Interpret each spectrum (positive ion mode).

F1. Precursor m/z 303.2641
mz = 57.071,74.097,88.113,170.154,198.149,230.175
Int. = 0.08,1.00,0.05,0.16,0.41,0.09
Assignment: The ion is C16H35N2O3+. This ion alone may not settle the call. RT 6.4 min.
Peak formulas, by exact mass: m/z 57.071 C4H9+; m/z 74.097 C4H12N+; m/z 88.113 C5H14N+; m/z 170.154 C10H20NO+; m/z 230.175 C12H24NO3+

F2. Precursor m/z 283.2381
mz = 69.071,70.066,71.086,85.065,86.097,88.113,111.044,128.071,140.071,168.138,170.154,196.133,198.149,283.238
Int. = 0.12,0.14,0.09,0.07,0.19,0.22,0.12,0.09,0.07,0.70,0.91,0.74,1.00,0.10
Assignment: The ion is C16H31N2O2+. RT 6.9 min.
Peak formulas, by exact mass: m/z 69.071 C5H9+; m/z 70.066 C4H8N+; m/z 71.086 C5H11+; m/z 85.065 C5H9O+; m/z 86.097 C5H12N+; m/z 88.113 C5H14N+; m/z 111.044 C6H7O2+; m/z 128.071 C6H10NO2+; m/z 140.071 C7H10NO2+; m/z 168.138 C10H18NO+; m/z 170.154 C10H20NO+; m/z 196.133 C11H18NO2+; m/z 198.149 C11H20NO2+; m/z 283.238 precursor

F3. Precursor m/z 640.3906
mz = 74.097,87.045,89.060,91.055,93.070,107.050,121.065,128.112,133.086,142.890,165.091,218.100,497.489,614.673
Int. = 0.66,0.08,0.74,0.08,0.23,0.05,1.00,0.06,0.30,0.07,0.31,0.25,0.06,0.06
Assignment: The ion is C30H58NO13+. Likely class: Phenol ethers. RT 6.5 min.
Peak formulas, by exact mass: m/z 87.045 C4H7O2+; m/z 89.060 C4H9O2+; m/z 91.055 C7H7+; m/z 93.070 C7H9+; m/z 107.050 C7H7O+; m/z 121.065 C8H9O+; m/z 133.086 C6H13O3+; m/z 165.091 C10H13O2+

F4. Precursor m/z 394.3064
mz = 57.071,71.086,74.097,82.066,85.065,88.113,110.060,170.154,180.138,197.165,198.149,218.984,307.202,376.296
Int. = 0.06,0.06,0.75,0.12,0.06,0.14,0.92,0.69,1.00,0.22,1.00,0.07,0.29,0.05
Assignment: The ion is C22H40N3O3+. RT 6.7 min.
Peak formulas, by exact mass: m/z 57.071 C4H9+; m/z 71.086 C5H11+; m/z 74.097 C4H12N+; m/z 82.066 C5H8N+; m/z 85.065 C5H9O+; m/z 88.113 C5H14N+; m/z 110.060 C6H8NO+; m/z 170.154 C10H20NO+; m/z 180.138 C11H18NO+; m/z 197.165 C11H21N2O+; m/z 198.149 C11H20NO2+; m/z 307.202 C17H27N2O3+

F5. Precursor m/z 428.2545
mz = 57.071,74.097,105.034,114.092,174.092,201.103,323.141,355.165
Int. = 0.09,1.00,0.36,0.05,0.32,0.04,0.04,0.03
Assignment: Ion C24H34N3O4+; neutral C24H33N3O4, RDBE 10; structure open. RT 6.7 min.
Peak formulas, by exact mass: m/z 57.071 C4H9+; m/z 74.097 C4H12N+; m/z 105.034 C7H5O+; m/z 114.092 C6H12NO+; m/z 174.092 C11H12NO+

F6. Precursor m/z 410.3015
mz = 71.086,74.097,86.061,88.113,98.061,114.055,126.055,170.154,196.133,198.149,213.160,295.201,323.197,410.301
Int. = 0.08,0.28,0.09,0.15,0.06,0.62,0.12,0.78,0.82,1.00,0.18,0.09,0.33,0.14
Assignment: Tentative composition C22H40N3O4+. RT 6.8 min.
Peak formulas, by exact mass: m/z 71.086 C5H11+; m/z 74.097 C4H12N+; m/z 86.061 C4H8NO+; m/z 88.113 C5H14N+; m/z 98.061 C5H8NO+; m/z 114.055 C5H8NO2+; m/z 126.055 C6H8NO2+; m/z 170.154 C10H20NO+; m/z 196.133 C11H18NO2+; m/z 198.149 C11H20NO2+; m/z 213.160 C11H21N2O2+; m/z 323.197 C17H27N2O4+; m/z 410.301 precursor

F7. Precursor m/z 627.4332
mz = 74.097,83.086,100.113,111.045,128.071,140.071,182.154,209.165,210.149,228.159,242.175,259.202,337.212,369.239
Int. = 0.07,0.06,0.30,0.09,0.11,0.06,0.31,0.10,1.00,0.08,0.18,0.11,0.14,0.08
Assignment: C32H59N4O8+; most likely C32H58N4O8 as [M+H]+. No structure assigned. Likely class: Fatty Acyls. RT 6.2 min.
Peak formulas, by exact mass: m/z 74.097 C4H12N+; m/z 83.086 C6H11+; m/z 100.113 C6H14N+; m/z 111.045 C6H7O2+; m/z 128.071 C6H10NO2+; m/z 140.071 C7H10NO2+; m/z 182.154 C11H20NO+; m/z 209.165 C12H21N2O+; m/z 210.149 C12H20NO2+; m/z 228.159 C12H22NO3+; m/z 259.202 C13H27N2O3+; m/z 369.239 C19H33N2O5+

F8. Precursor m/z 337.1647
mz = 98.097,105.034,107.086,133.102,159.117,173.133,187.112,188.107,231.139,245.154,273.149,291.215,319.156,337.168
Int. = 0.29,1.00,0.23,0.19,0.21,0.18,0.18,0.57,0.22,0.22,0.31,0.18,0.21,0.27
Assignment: The ion is C18H25O6+. This ion alone may not settle the call. RT 6.1 min.
Peak formulas, by exact mass: m/z 105.034 C7H5O+; m/z 107.086 C8H11+; m/z 133.102 C10H13+; m/z 159.117 C12H15+; m/z 173.133 C13H17+; m/z 187.112 C13H15O+; m/z 231.139 C15H19O2+; m/z 245.154 C16H21O2+; m/z 273.149 C17H21O3+; m/z 319.156 C18H23O5+; m/z 337.168 precursor

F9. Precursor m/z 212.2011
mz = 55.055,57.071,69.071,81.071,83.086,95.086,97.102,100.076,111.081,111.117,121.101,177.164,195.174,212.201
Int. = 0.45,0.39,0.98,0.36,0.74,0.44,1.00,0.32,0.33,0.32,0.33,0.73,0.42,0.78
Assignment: The ion is C13H26NO+. RT 6.9 min.
Peak formulas, by exact mass: m/z 55.055 C4H7+; m/z 57.071 C4H9+; m/z 69.071 C5H9+; m/z 81.071 C6H9+; m/z 83.086 C6H11+; m/z 95.086 C7H11+; m/z 97.102 C7H13+; m/z 100.076 C5H10NO+; m/z 111.081 C7H11O+; m/z 111.117 C8H15+; m/z 177.164 C13H21+; m/z 195.174 C13H23O+; m/z 212.201 precursor

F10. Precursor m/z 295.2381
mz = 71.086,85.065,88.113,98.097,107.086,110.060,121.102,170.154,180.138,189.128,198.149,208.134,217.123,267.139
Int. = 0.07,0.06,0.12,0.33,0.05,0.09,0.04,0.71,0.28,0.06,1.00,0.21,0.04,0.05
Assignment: The ion is C17H31N2O2+. RT 6.8 min.
Peak formulas, by exact mass: m/z 71.086 C5H11+; m/z 85.065 C5H9O+; m/z 88.113 C5H14N+; m/z 98.097 C6H12N+; m/z 107.086 C8H11+; m/z 110.060 C6H8NO+; m/z 121.102 C9H13+; m/z 170.154 C10H20NO+; m/z 180.138 C11H18NO+; m/z 198.149 C11H20NO2+; m/z 208.134 C12H18NO2+

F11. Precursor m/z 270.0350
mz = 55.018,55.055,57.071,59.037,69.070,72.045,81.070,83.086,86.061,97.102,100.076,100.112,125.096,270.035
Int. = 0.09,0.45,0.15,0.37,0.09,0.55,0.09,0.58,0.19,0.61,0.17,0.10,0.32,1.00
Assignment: Level 4: C12H12ClNO2S | [M+H]+. RT 6.9 min.
Peak formulas, by exact mass: m/z 55.018 C3H3O+; m/z 55.055 C4H7+; m/z 57.071 C4H9+; m/z 69.070 C5H9+; m/z 72.045 C3H6NO+; m/z 81.070 C6H9+; m/z 83.086 C6H11+; m/z 86.061 C4H8NO+; m/z 100.076 C5H10NO+; m/z 270.035 precursor

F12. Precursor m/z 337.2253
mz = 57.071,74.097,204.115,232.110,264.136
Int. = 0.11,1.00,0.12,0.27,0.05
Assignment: No confident match or formula. RT 6.3 min.

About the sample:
Source given for the study: environmental samples
Instrument: Q Exactive HF
Preparation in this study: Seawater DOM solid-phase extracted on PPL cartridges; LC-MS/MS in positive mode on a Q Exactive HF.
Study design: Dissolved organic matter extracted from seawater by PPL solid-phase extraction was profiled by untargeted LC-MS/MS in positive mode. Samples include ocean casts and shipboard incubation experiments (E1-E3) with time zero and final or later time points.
Sample metadata: material: seawater dissolved organic matter; setting: incubation experiment E1; method: LC-MS/MS positive mode, Q Exactive HF; extract: PPL solid-phase extraction
Title: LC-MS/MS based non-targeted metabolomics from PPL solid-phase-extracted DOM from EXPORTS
Keywords: DOM, LC-MS/MS
